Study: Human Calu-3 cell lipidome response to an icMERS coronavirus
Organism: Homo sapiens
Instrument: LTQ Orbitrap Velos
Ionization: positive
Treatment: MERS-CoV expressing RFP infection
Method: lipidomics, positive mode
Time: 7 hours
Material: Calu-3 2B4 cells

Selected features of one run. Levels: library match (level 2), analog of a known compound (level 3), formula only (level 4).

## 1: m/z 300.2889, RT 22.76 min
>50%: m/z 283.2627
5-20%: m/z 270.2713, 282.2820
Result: Ion formula C18H38NO2+; adduct and structure open.
Annotated peaks: 283.2627 = C18H35O2+ loss of NH3

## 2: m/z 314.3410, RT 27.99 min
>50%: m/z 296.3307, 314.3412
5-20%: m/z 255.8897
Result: Ion formula C20H44NO+; adduct and structure open.
Chance of each structure for C20H43NO [M+H]+: Paecilaminol, CCC(C)CC(C)CCCCCCCCCCC(O)C(C)N: 30%; 20-aminoicosan-1-ol, NCCCCCCCCCCCCCCCCCCCCO: 6%; 18-(dimethylamino)octadecan-7-ol, CCCCCCC(O)CCCCCCCCCCCN(C)C: 5%; other: 59%
Annotated peaks: 296.3307 = C20H42N+ loss of H2O; 314.3412 = C20H44NO+ precursor

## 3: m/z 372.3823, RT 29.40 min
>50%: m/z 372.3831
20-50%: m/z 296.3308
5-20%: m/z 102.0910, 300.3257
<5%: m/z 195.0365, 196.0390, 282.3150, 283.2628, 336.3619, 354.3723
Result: Ion C23H50NO2+, likely [M+H]+ of C23H49NO2; structure open.
Annotated peaks: 102.0910 = C5H12NO+; 296.3308 = C20H42N+ loss of C3H8O2; 300.3257 = C19H42NO+ loss of C4H8O; 354.3723 = C23H48NO+ loss of H2O; 372.3831 = C23H50NO2+ precursor

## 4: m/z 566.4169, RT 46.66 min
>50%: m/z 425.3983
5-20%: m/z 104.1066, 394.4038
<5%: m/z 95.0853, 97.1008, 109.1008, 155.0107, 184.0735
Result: Level 3: LPE 24:0 | C29H60NO7P | [M+H]+. Branching and the place of the chain on the backbone are not determined.
Annotated peaks: 155.0107 = C3H8O5P+; 394.4038 = C26H52NO+; 425.3983 = C27H53O3+

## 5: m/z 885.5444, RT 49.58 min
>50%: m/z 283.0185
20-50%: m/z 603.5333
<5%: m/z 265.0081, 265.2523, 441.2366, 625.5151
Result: Ion C45H83NaO13P+, likely [M+Na]+ of C45H83O13P; structure open. Class: Glycerophospholipids.
Annotated peaks: 283.0185 = C6H13NaO9P+

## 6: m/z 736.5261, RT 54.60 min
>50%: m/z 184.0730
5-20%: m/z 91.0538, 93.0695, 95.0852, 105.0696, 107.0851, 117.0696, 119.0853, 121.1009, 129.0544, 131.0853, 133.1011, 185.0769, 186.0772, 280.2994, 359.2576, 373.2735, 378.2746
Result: ether phosphatidylcholine; PC O-34:6; C42H74NO7P; [M+H]+.
Annotated peaks: 91.0538 = C7H7+; 93.0695 = C7H9+; 95.0852 = C7H11+; 105.0696 = C8H9+; 107.0851 = C8H11+; 117.0696 = C9H9+; 119.0853 = C9H11+; 121.1009 = C9H13+; 129.0544 = C6H9O3+; 131.0853 = C10H11+; 133.1011 = C10H13+; 184.0730 = C5H15NO4P+; 280.2994 = C19H38N+; 359.2576 = C23H35O3+; 373.2735 = C24H37O3+; 378.2746 = C19H41NO4P+

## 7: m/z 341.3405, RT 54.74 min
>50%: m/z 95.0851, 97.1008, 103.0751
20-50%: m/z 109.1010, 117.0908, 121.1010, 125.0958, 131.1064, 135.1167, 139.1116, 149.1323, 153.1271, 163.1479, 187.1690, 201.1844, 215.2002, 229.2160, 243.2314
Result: Level 3: C22H44O2 | [M+H]+ | behenic-acid or isomer | C(CCCC)CCCCCCCCCCCCCCCCC(=O)O Shorthand FA 22:0. Chain isomers are possible.
Annotated peaks: 95.0851 = C7H11+; 97.1008 = C7H13+; 103.0751 = C5H11O2+; 109.1010 = C8H13+; 117.0908 = C6H13O2+; 121.1010 = C9H13+; 125.0958 = C8H13O+; 131.1064 = C7H15O2+; 135.1167 = C10H15+; 139.1116 = C9H15O+; 149.1323 = C11H17+; 153.1271 = C10H17O+; 163.1479 = C12H19+; 187.1690 = C11H23O2+; 201.1844 = C12H25O2+; 215.2002 = C13H27O2+; 229.2160 = C14H29O2+

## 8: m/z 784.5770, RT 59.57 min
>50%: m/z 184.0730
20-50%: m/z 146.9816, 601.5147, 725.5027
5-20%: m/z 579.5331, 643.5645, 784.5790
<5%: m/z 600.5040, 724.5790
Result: Ion formula probably C42H84NNaO8P+.
Annotated peaks: 146.9816 = C2H5NaO4P+; 601.5147 = C37H70NaO4+; 643.5645 = C40H76NaO4+; 784.5790 = C42H84NNaO8P+ precursor

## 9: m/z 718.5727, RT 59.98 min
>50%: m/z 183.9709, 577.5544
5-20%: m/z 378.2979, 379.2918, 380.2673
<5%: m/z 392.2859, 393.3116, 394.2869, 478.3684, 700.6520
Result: Ion formula C40H81NO7P+; adduct and structure open.
Annotated peaks: 393.3116 = C21H46O4P+; 577.5544 = C38H73O3+

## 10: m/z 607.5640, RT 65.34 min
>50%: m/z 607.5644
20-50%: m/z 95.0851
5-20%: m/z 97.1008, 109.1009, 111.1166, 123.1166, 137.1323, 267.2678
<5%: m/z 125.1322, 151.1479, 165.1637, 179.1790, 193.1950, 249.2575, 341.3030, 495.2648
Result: Ion formula C39H75O4+; adduct and structure open.
Annotated peaks: 95.0851 = C7H11+; 97.1008 = C7H13+; 109.1009 = C8H13+; 111.1166 = C8H15+; 123.1166 = C9H15+; 125.1322 = C9H17+; 137.1323 = C10H17+; 151.1479 = C11H19+; 165.1637 = C12H21+; 249.2575 = C18H33+; 267.2678 = C18H35O+; 607.5644 = C39H75O4+ precursor

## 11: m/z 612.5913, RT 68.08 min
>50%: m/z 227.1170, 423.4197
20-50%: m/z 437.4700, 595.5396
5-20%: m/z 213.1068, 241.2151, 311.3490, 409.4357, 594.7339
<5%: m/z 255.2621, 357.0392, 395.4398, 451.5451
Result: Ion formula C38H78NO4+; adduct and structure open.
Chance of each structure for C38H74O4 [M+NH4]+: Glycol distearate, CCCCCCCCCCCCCCCCCC(=O)OCCOC(=O)CCCCCCCCCCCCCCCCC: 22%; other: 78%
Annotated peaks: 241.2151 = C15H29O2+; 423.4197 = C28H55O2+; 437.4700 = C30H61O+

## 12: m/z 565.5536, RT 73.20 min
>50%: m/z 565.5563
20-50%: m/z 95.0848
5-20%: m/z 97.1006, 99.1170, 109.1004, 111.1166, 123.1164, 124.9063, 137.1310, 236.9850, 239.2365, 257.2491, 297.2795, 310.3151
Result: Best formula C37H72O3 as [M+H]+; not identified further.
Annotated peaks: 95.0848 = C7H11+; 97.1006 = C7H13+; 99.1170 = C7H15+; 109.1004 = C8H13+; 111.1166 = C8H15+; 123.1164 = C9H15+; 239.2365 = C16H31O+; 297.2795 = C19H37O2+; 565.5563 = C37H73O3+ precursor
